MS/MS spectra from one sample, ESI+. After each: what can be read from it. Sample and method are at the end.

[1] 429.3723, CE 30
57.0710 : 12 "C4H9+"
69.0707 : 4 "C5H9+"
71.0865 : 12 "C5H11+"
81.0709 : 4
85.1020 : 8 "C6H13+"
95.0861 : 4 "C7H11+"
149.0961 : 10 "C10H13O+"
163.1118 : 16 "C11H15O+"
165.0913 : 100 "C10H13O2+"
175.1119 : 4 "C12H15O+"
177.0911 : 9 "C11H13O2+"
187.1120 : 4 "C13H15O+"
191.1060 : 11
201.1271 : 4
203.1426 : 3
205.1226 : 14 "C13H17O2+"
219.1380 : 8
429.3737 : 22 "C29H49O2+ precursor"
Which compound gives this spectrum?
The ion is C29H49O2+. Estimated probability 0.99. RT 175 s.
Candidates, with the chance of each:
- Cc1c(C)c2c(c(C)c1O)C=CC(C)(CCCC(C)CCCC(C)CCCC(C)C)O2 as [M+H]+, p=0.12
- Tocopherylquinone, CC1=C(C)C(=O)C(CCC(C)(O)CCCC(C)CCCC(C)CCCC(C)C)=C(C)C1=O as [M+H-H2O]+, p=0.09
- Cc1c(C)c2c(c(C)c1O)CCC(C)(CCCC(C)CCCC(C)CCCC(C)(C)O)O2 as [M+H-H2O]+, p=0.04
- 13-hydroxy-alpha-tocopherol, Cc1c(C)c2c(c(C)c1O)CCC(C)(CCCC(C)CCCC(C)CCCC(C)CO)O2 as [M+H-H2O]+, p=0.03
- something else, p=0.72

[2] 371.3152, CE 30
55.0552 : 5 "C4H7+"
57.0709 : 18 "C4H9+ (piece *CCCC)"
71.0865 : 26 "C5H11+"
83.0498 : 3 "C5H7O+"
101.0603 : 38 "C5H9O2+"
111.0446 : 56 "C6H7O2+"
129.0549 : 100 "C6H9O3+"
147.0652 : 41 "C6H11O4+"
What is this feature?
Di(2-ethylhexyl) adipate, C22H42O4, [M+H]+, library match (level 2). SMILES CCCCC(CC)COC(=O)CCCCC(=O)OCC(CC)CCCC A positional isomer or stereoisomer could give the same spectrum. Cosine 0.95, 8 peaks. RT 176 s.

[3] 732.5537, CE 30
57.0709 : 7 "C4H9+"
67.0552 : 6 "C5H7+"
69.0709 : 5 "C5H9+"
71.0864 : 10 "C5H11+"
81.0706 : 9 "C6H9+"
83.0864 : 10 "C6H11+"
85.1019 : 7 "C6H13+"
86.0971 : 6 "C5H12N+"
95.0862 : 15 "C7H11+"
97.1017 : 7 "C7H13+"
109.1016 : 7 "C8H13+"
111.1174 : 5 "C8H15+"
121.1013 : 4
125.0001 : 4
135.1170 : 3
184.0735 : 100 "C5H15NO4P+"
591.4454 : 4
591.5352 : 48 "C38H71O4+"
Which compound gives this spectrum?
The ion is C40H79NO8P+. Class: Glycerophospholipids. Estimated probability 1.00. RT 176 s.

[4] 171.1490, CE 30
55.0553 : 5 "C4H7+"
72.0454 : 38 "C3H6NO+ (loss of C6H13N)"
83.0863 : 8 "C6H11+ (loss of C3H8N2O)"
87.1006 : 3
89.0718 : 69 "C3H9N2O+ (loss of C6H10)"
111.0813 : 4 "C7H11O+ (loss of C2H8N2)"
171.1494 : 100 "C9H19N2O+ precursor"
Identity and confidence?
Likely formula C9H18N2O ([M+H]+, ion C9H19N2O+). Estimated probability 0.90. RT 177 s.
Candidates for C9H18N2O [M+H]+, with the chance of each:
- 3-Cyclohexyl-1,1-dimethylurea, CN(C)C(=O)NC1CCCCC1, p=0.28
- something else, p=0.72

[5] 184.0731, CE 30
60.0818 : 6 "C3H10N+"
86.0972 : 34 "C5H12N+ (loss of H3PO4)"
100.1133 : 1
119.0191 : 3
125.0002 : 20 "C2H6O4P+ (loss of C3H9N)"
184.0735 : 100 "C5H15NO4P+ precursor"
Annotation?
The ion is C5H15NO4P+. May be an in-source fragment. Estimated probability 1.00. RT 178 s.

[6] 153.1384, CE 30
83.0614 : 2 "C4H7N2+ (loss of C5H10)"
93.0703 : 1 "C7H9+ (loss of C2H8N2)"
97.0769 : 1 "C5H9N2+ (loss of C4H8)"
111.0809 : 2
124.0997 : 3
153.1387 : 100 "C9H17N2+ precursor"
Annotation?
The ion is C9H17N2+. Estimated probability 0.97. RT 178 s.

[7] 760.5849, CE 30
86.0973 : 7 "C5H12N+"
184.0734 : 100 "C5H15NO4P+"
185.0770 : 4
Identity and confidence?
Fragments are those of a phosphatidylcholine. Mass fits PC 34:1, C42H82NO8P, as [M+H]+. RT 181 s.

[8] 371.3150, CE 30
55.0553 : 4 "C4H7+"
57.0710 : 17 "C4H9+ (piece *CCCC)"
71.0865 : 26 "C5H11+"
83.0499 : 5 "C5H7O+"
101.0604 : 40 "C5H9O2+"
111.0446 : 43 "C6H7O2+"
129.0549 : 100 "C6H9O3+"
147.0654 : 34 "C6H11O4+"
Identity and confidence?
[M+H]+, C22H42O4, CCCCC(CC)COC(=O)CCCCC(=O)OCC(CC)CCCC, Di(2-ethylhexyl) adipate [level 2] Regioisomers cannot be ruled out by MS2. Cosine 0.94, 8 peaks. RT 185 s.

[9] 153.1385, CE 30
83.0612 : 1 "C4H7N2+ (loss of C5H10)"
93.0707 : 1 "C7H9+ (loss of C2H8N2)"
97.0764 : 1 "C5H9N2+ (loss of C4H8)"
109.0767 : 1 "C6H9N2+ (loss of C3H8)"
111.0810 : 2
124.1000 : 3
153.1388 : 100 "C9H17N2+ precursor"
Which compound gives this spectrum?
The ion is C9H17N2+. Estimated probability 0.97. RT 187 s.

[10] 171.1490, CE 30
55.0552 : 4 "C4H7+"
72.0453 : 28 "C3H6NO+ (loss of C6H13N)"
83.0863 : 9 "C6H11+ (loss of C3H8N2O)"
89.0718 : 62 "C3H9N2O+ (loss of C6H10)"
111.0812 : 3 "C7H11O+ (loss of C2H8N2)"
125.0970 : 3 "C8H13O+ (loss of CH6N2)"
171.1494 : 100 "C9H19N2O+ precursor"
Best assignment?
Likely formula C9H18N2O ([M+H]+, ion C9H19N2O+). Estimated probability 0.90. RT 187 s.
Candidates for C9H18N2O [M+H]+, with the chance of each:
- 3-Cyclohexyl-1,1-dimethylurea, CN(C)C(=O)NC1CCCCC1, p=0.28
- something else, p=0.72

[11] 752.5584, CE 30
57.0710 : 49 "C4H9+"
67.0551 : 70 "C5H7+"
73.0946 : 54
81.0709 : 88 "C6H9+"
88.1129 : 85 "C5H14N+"
89.0543 : 54
93.0706 : 70 "C7H9+"
121.1012 : 63 "C9H13+"
133.1013 : 87 "C10H13+"
152.1145 : 63
155.0128 : 54
230.9043 : 66
294.3167 : 97 "C20H40N+"
331.0269 : 69
361.2728 : 94
392.2929 : 100 "C20H43NO4P+"
633.2209 : 66
734.5212 : 81
What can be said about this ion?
The ion is C43H79NO7P+. Class: Glycerophospholipids. Estimated probability 0.98. RT 187 s.

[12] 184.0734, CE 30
60.0818 : 8 "C3H10N+"
86.0973 : 38 "C5H12N+ (loss of H3PO4)"
119.0194 : 2
125.0002 : 19 "C2H6O4P+ (loss of C3H9N)"
184.0735 : 100 "C5H15NO4P+ precursor"
Which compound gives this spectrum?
The ion is C5H15NO4P+. May be an in-source fragment. Estimated probability 1.00. RT 189 s.

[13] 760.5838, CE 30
86.0975 : 9 "C5H12N+"
184.0735 : 100 "C5H15NO4P+"
Annotation?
Level 3: PC 34:1 | C42H82NO8P | [M+H]+. RT 191 s.

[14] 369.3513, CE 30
57.0709 : 9 "C4H9+"
69.0707 : 13 "C5H9+"
71.0864 : 11 "C5H11+"
81.0708 : 33 "C6H9+"
83.0865 : 18 "C6H11+"
95.0862 : 45 "C7H11+"
97.1017 : 14 "C7H13+"
105.0703 : 8 "C8H9+"
107.0859 : 10 "C8H11+"
109.1019 : 40 "C8H13+"
111.1173 : 12 "C8H15+"
119.0860 : 11 "C9H11+"
121.1015 : 15 "C9H13+"
123.1172 : 21 "C9H15+"
133.1014 : 12 "C10H13+"
135.1170 : 34 "C10H15+"
137.1324 : 9 "C10H17+"
147.1170 : 55 "C11H15+"
149.1326 : 20 "C11H17+"
161.1326 : 64 "C12H17+"
163.1485 : 11 "C12H19+"
175.1481 : 30 "C13H19+"
189.1643 : 11 "C14H21+"
201.1637 : 10
203.1795 : 9 "C15H23+"
215.1800 : 18 "C16H23+"
219.2107 : 7
229.1967 : 7 "C17H25+"
233.2264 : 7
243.2109 : 14 "C18H27+"
247.2418 : 7
257.2258 : 12
259.2426 : 11 "C19H31+"
273.2582 : 10 "C20H33+ (loss of C7H12)"
287.2740 : 7 "C21H35+ (loss of C6H10)"
369.3517 : 100 "C27H45+ precursor"
Annotation?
The ion is C27H45+. Estimated probability 1.00. RT 191 s.

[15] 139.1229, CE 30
83.0612 : 3 "C4H7N2+ (loss of C4H8)"
96.0687 : 1
109.0768 : 1 "C6H9N2+ (loss of C2H6)"
110.0843 : 5
121.0405 : 1
124.0995 : 1
139.1231 : 100 "C8H15N2+ precursor"
Annotation?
Likely formula C8H14N2 ([M+H]+, ion C8H15N2+). Estimated probability 0.80. RT 194 s.

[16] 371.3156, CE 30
55.0552 : 4 "C4H7+"
57.0709 : 18 "C4H9+ (piece *CCCC)"
71.0864 : 24 "C5H11+"
83.0497 : 5 "C5H7O+"
101.0603 : 39 "C5H9O2+"
111.0446 : 50 "C6H7O2+"
129.0549 : 100 "C6H9O3+"
147.0653 : 44 "C6H11O4+"
268.2627 : 7
Which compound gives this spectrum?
[M+H]+, C22H42O4, CCCCC(CC)COC(=O)CCCCC(=O)OCC(CC)CCCC, Di(2-ethylhexyl) adipate [level 2]. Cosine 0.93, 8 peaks. RT 195 s.

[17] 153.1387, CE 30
83.0613 : 1 "C4H7N2+ (loss of C5H10)"
93.0705 : 1 "C7H9+ (loss of C2H8N2)"
97.0766 : 1 "C5H9N2+ (loss of C4H8)"
109.0768 : 1 "C6H9N2+ (loss of C3H8)"
111.0808 : 1
123.0925 : 1 "C7H11N2+ (loss of C2H6)"
124.0997 : 4
153.1387 : 100 "C9H17N2+ precursor"
Best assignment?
The ion is C9H17N2+. Estimated probability 0.97. RT 196 s.

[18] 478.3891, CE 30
88.1129 : 100 "C5H14N+"
102.1283 : 5 "C6H16N+"
Best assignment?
Best ion formula, uncertain: C29H52NO4+. Class: Steroids and steroid derivatives. Estimated probability 0.75. RT 196 s.

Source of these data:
Organism: Homo sapiens
Acquired on: Thermo Q Exactive Orbitrap
Study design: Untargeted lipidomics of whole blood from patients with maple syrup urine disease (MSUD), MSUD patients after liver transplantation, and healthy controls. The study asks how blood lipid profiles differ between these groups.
Sample: material: whole blood; clinical group: healthy control; method: reversed-phase C18, positive mode; extract: methanol; chromatography: Reversed phase; Phenomenex Kinetex C18 (30 x 2.1mm,1.7um)
Title: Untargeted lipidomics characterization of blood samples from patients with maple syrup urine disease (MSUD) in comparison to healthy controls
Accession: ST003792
